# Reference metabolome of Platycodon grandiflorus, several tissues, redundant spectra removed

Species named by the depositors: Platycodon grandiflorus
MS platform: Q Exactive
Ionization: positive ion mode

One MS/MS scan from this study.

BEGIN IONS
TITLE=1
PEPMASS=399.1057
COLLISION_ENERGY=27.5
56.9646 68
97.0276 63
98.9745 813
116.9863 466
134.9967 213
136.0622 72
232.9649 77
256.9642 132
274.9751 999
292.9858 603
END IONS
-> No confident match or formula.
